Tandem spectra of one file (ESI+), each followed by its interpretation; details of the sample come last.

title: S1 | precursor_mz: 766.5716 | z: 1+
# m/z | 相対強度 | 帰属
184.0731 | 100 | C5H15NO4P+
766.5730 | 30 | C44H81NO7P+ precursor
185.0759 | 10 | 
86.0963 | 8 | C5H12N+
124.9994 | 6 | C2H6O4P+
104.1068 | 2 | 
ID: [M+H]+ of PC O-36:5, C44H80NO7P (rule-based lipid annotation). It comes off at 1163 s.

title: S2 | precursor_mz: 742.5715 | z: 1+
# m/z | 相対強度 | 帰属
184.0728 | 100 | C5H15NO4P+
742.5725 | 13 | C42H81NO7P+ precursor
185.0765 | 11 | 
86.0965 | 11 | C5H12N+
124.9998 | 8 | C2H6O4P+
104.1071 | 3 | 
ID: [M+H]+ of PC O-34:3, C42H80NO7P (rule-based lipid annotation). It comes off at 1175 s.

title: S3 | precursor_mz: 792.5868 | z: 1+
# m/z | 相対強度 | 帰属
184.0731 | 100 | C5H15NO4P+
792.5892 | 28 | C46H83NO7P+ precursor
185.0759 | 10 | 
86.0962 | 7 | C5H12N+
124.9994 | 6 | C2H6O4P+
104.1068 | 2 | 
ID: [M+H]+ of PC O-38:6, C46H82NO7P (rule-based lipid annotation). It comes off at 1205 s.

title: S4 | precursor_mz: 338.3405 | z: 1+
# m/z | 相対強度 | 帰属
338.3410 | 100 | C22H44NO+ precursor
83.0858 | 23 | C6H11+
321.3156 | 19 | C22H41O+ loss of NH3
97.1011 | 17 | C7H13+
88.0757 | 15 | 
95.0853 | 13 | C7H11+
69.0699 | 10 | C5H9+
109.1009 | 9 | C8H13+
135.1167 | 9 | C10H15+
121.1007 | 8 | C9H13+
ID: Level 3: C22H43NO | [M+H]+ | FA 22:1 amide or isomer. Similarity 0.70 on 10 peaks. It comes off at 1212 s.

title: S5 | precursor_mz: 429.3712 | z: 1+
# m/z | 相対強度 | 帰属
165.0903 | 100 | C10H13O2+
429.3718 | 90 | C29H49O2+ precursor
191.1062 | 20 | C12H15O2+
177.0904 | 14 | C11H13O2+
149.0957 | 13 | C10H13O+
163.1113 | 11 | C11H15O+
205.1215 | 10 | C13H17O2+
137.0956 | 4 | C9H13O+
175.1110 | 3 | 
95.0854 | 3 | 
ID: Ion formula C29H49O2+; adduct and structure open. It comes off at 1213 s.

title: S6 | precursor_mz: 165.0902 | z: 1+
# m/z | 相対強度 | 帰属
165.0906 | 100 | C10H13O2+ precursor
137.0957 | 21 | C9H13O+ loss of CO
107.0488 | 16 | C7H7O+ loss of C3H6O
122.0724 | 15 | C8H10O+•
91.0545 | 8 | C7H7+ loss of C3H6O2
119.0851 | 7 | C9H11+ loss of CH2O2
79.0540 | 4 | C6H7+ loss of C4H6O2
ID: Ion formula C10H13O2+; adduct and structure open. May be an in-source fragment. It comes off at 1213 s.

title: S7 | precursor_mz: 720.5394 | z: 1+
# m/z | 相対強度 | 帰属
104.1067 | 100 | C5H14NO+
720.5408 | 94 | C42H74NO8+ precursor
132.1016 | 29 | C6H14NO2+
85.0284 | 5 | C4H5O2+
ID: Ion C42H74NO8+, likely [M+H]+ of C42H73NO8; structure open. It comes off at 1232 s.

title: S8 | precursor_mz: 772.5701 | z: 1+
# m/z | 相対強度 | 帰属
104.1066 | 100 | C5H14NO+
772.5699 | 85 | C46H78NO8+ precursor
132.1015 | 31 | C6H14NO2+
184.0727 | 26 | C9H12O4+•
770.5532 | 5 | 
ID: Tentative composition C46H78NO8+. It comes off at 1234 s.

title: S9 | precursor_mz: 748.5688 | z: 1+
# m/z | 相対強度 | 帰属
748.5715 | 100 | C44H78NO8+ precursor
104.1067 | 99 | C5H14NO+
132.1015 | 36 | C6H14NO2+
178.1071 | 7 | C7H16NO4+
105.1099 | 6 | 
86.0963 | 4 | C5H12N+
492.3320 | 2 | 
472.3636 | 2 | 
73.0281 | 2 | 
184.0732 | 2 | 
ID: Tentative composition C44H78NO8+. It comes off at 1257 s.

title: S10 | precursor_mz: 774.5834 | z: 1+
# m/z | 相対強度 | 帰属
104.1067 | 100 | C5H14NO+
774.5858 | 80 | C46H80NO8+ precursor
772.5712 | 43 | 
132.1016 | 31 | C6H14NO2+
178.1071 | 7 | C7H16NO4+
105.1097 | 5 | 
184.0726 | 2 | 
444.3305 | 1 | 
472.3627 | 1 | 
ID: Tentative composition C46H80NO8+. It comes off at 1257 s.

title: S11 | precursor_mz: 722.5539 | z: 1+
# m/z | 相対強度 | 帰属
104.1064 | 100 | C5H14NO+
722.5527 | 72 | C42H76NO8+ precursor
132.1012 | 28 | C6H14NO2+
178.1065 | 6 | C7H16NO4+
460.3998 | 6 | C26H54NO5+
720.5747 | 4 | 
85.0280 | 3 | 
ID: Ion C42H76NO8+, likely [M+H]+ of C42H75NO8; structure open. Likely class: Glycerolipids. It comes off at 1263 s.

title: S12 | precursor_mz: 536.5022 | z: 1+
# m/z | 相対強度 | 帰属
262.2519 | 100 | C18H32N+
518.4909 | 56 | C34H64NO2+ loss of H2O
94.0646 | 14 | C6H8N+
250.2518 | 6 | C17H32N+
121.1006 | 4 | 
107.0851 | 3 | 
ID: Ion C34H66NO3+, likely [M+H]+ of C34H65NO3; structure open. Likely class: Sphingolipids. It comes off at 1280 s.

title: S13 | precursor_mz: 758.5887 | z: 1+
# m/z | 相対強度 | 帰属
758.5861 | 100 | C46H80NO7+ precursor
184.0726 | 94 | 
236.1487 | 34 | C10H22NO5+
470.3458 | 33 | C26H48NO6+
144.1017 | 7 | C7H14NO2+
85.0290 | 4 | C4H5O2+
ID: Fragments are those of a DGTS or DGTA betaine lipid. Mass fits DGTS 36:5, C46H79NO7, as [M+H]+. It comes off at 1280 s.

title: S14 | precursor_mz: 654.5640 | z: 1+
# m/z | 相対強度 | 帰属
85.0280 | 100 | C4H5O2+
654.5645 | 64 | C39H76NO6+ precursor
652.5490 | 19 | 
95.0855 | 12 | C7H11+
144.1015 | 9 | 
109.1005 | 6 | C8H13+
165.1625 | 5 | 
123.1168 | 4 | C9H15+
81.0695 | 4 | 
207.1728 | 4 | 
ID: Formula only (level 4): ion C39H76NO6+; adduct uncertain. It comes off at 1285 s.

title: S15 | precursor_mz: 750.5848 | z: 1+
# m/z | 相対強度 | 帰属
750.5856 | 100 | C44H80NO8+ precursor
104.1065 | 91 | C5H14NO+
132.1012 | 33 | C6H14NO2+
178.1066 | 7 | C7H16NO4+
105.1099 | 5 | 
86.0960 | 4 | C5H12N+
494.3470 | 2 | 
472.3630 | 2 | 
73.0276 | 2 | 
ID: Ion formula C44H80NO8+; adduct and structure open. Likely class: Glycerolipids. It comes off at 1308 s.

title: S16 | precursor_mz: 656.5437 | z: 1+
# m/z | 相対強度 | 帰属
656.5442 | 100 | C38H74NO7+ precursor
446.3472 | 91 | C24H48NO6+
236.1487 | 83 | C10H22NO5+
428.3360 | 19 | C24H46NO5+
144.1014 | 14 | C7H14NO2+
85.0282 | 13 | C4H5O2+
654.5658 | 9 | 
104.1069 | 4 | 
ID: DGTS 28:0, C38H73NO7, [M+H]+; DGTS or DGTA betaine lipid by its class-specific fragments. Sum composition; the individual chains are not resolved. It comes off at 1310 s.

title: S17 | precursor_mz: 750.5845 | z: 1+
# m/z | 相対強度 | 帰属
750.5853 | 100 | C44H80NO8+ precursor
104.1066 | 86 | C5H14NO+
132.1015 | 31 | C6H14NO2+
178.1064 | 5 | C7H16NO4+
472.3634 | 1 | 
ID: Ion formula C44H80NO8+; adduct and structure open. Likely class: Glycerolipids. It comes off at 1339 s.

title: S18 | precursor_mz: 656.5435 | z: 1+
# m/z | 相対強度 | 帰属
446.3475 | 100 | C24H48NO6+
656.5445 | 82 | C38H74NO7+ precursor
236.1488 | 77 | C10H22NO5+
428.3370 | 20 | C24H46NO5+
144.1017 | 10 | C7H14NO2+
85.0281 | 4 | C4H5O2+
162.1123 | 4 | 
285.2431 | 1 | 
ID: Lipid: DGTS 28:0 (C38H73NO7, [M+H]+). It comes off at 1341 s.

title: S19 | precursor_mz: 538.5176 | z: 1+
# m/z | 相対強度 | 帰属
264.2681 | 100 | C18H34N+
520.5067 | 29 | C34H66NO2+ loss of H2O
282.2792 | 13 | C18H36NO+
252.2684 | 10 | C17H34N+
82.0651 | 3 | 
95.0853 | 3 | 
256.2623 | 2 | 
109.1005 | 1 | 
ID: Lipid: Cer 18:1;O2/16:0 (C34H67NO3, [M+H]+). It comes off at 1341 s.

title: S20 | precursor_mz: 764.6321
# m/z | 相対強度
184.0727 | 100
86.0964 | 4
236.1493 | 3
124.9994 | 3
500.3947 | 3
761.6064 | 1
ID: Unassigned. It comes off at 1343 s.

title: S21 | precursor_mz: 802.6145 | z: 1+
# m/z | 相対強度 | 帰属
104.1067 | 100 | C5H14NO+
802.6169 | 63 | C48H84NO8+ precursor
800.6022 | 46 | 
132.1017 | 36 | C6H14NO2+
178.1068 | 7 | C7H16NO4+
105.1100 | 6 | 
184.0728 | 5 | 
472.3640 | 2 | 
ID: Ion C48H84NO8+, likely [M+H]+ of C48H83NO8; structure open. Likely class: Glycerolipids. It comes off at 1343 s.

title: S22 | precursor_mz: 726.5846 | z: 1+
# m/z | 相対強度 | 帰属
726.5862 | 100 | C42H80NO8+ precursor
104.1067 | 90 | C5H14NO+
132.1016 | 30 | C6H14NO2+
361.2753 | 24 | C26H35N+•
724.5259 | 14 | 
184.0732 | 10 | C9H12O4+•
86.0973 | 6 | 
119.0852 | 5 | C9H11+
ID: Ion C42H80NO8+, likely [M+H]+ of C42H79NO8; structure open. Likely class: Glycerolipids. It comes off at 1352 s.

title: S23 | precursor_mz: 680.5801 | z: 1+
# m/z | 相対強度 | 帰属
680.5812 | 100 | C41H78NO6+ precursor
85.0281 | 97 | C4H5O2+
95.0853 | 24 | C7H11+
207.1736 | 23 | C14H23O+
165.1631 | 21 | C12H21+
109.1007 | 17 | C8H13+
144.1010 | 16 | 
81.0697 | 9 | C6H9+
236.1494 | 8 | C10H22NO5+
123.1167 | 7 | C9H15+
ID: Precursor ion composition C41H78NO6+; no structure assigned. It comes off at 1367 s.

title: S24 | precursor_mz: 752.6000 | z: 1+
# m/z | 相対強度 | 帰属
752.6031 | 100 | C44H82NO8+ precursor
104.1068 | 78 | C5H14NO+
132.1017 | 27 | C6H14NO2+
178.1073 | 6 | C7H16NO4+
86.0962 | 3 | 
496.3646 | 2 | 
472.3653 | 1 | 
361.2722 | 1 | 
ID: Tentative composition C44H82NO8+. It comes off at 1378 s.

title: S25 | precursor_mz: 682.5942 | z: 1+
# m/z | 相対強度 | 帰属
85.0282 | 100 | C4H5O2+
682.5959 | 96 | C41H80NO6+ precursor
680.5814 | 17 | 
144.1015 | 11 | 
95.0855 | 8 | C7H11+
339.2530 | 7 | C20H35O4+
109.1008 | 6 | C8H13+
86.0317 | 4 | 
165.1633 | 4 | C12H21+
237.2210 | 4 | 
ID: Level 4: C41H80NO6+. It comes off at 1392 s.

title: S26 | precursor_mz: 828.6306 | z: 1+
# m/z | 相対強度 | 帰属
828.6325 | 100 | C50H86NO8+ precursor
104.1066 | 97 | C5H14NO+
132.1014 | 33 | C6H14NO2+
184.0725 | 7 | 
178.1071 | 5 | C7H16NO4+
500.3961 | 2 | 
ID: Tentative composition C50H86NO8+. It comes off at 1396 s.

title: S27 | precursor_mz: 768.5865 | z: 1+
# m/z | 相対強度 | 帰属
184.0736 | 100 | C5H15NO4P+
768.5905 | 41 | C44H83NO7P+ precursor
185.0764 | 12 | 
86.0964 | 8 | C5H12N+
124.9997 | 7 | C2H6O4P+
104.1071 | 3 | 
ID: ether phosphatidylcholine; PC O-36:4; C44H82NO7P; [M+H]+. Sum composition; the individual chains are not resolved. It comes off at 1422 s.

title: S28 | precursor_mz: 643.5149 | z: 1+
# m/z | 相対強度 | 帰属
518.4913 | 100 | C34H64NO2+
262.2522 | 77 | C18H32N+
500.4815 | 34 | C34H62NO+
280.2635 | 30 | C18H34NO+
643.5148 | 22 | C36H72N2O5P+ precursor
625.5042 | 20 | C36H70N2O4P+ loss of H2O
95.0853 | 15 | C7H11+
81.0698 | 9 | C6H9+
97.1007 | 8 | C7H13+
109.1008 | 7 | C8H13+
ID: Ion C36H72N2O5P+, likely [M+H]+ of C36H71N2O5P; structure open. It comes off at 1429 s.
Chance of each structure for C36H71N2O5P [M+H]+: CCCCCCCCCC=CCCC=CC(O)C(COP(=O)(O)CCN)NC(=O)CCCCCCCCCCCCCCC (0.35); not listed (0.65)

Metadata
Organism or sample type: Orbicella faveolata
Mass spectrometer: impact II
Study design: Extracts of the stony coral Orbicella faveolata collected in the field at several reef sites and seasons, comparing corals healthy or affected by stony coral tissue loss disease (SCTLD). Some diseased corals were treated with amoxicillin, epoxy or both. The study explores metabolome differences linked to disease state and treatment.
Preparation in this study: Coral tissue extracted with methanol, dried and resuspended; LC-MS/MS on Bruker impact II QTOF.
Time: Summer
Material: coral tissue extract
Setting: ECA
Treatment: amoxicillin
Title: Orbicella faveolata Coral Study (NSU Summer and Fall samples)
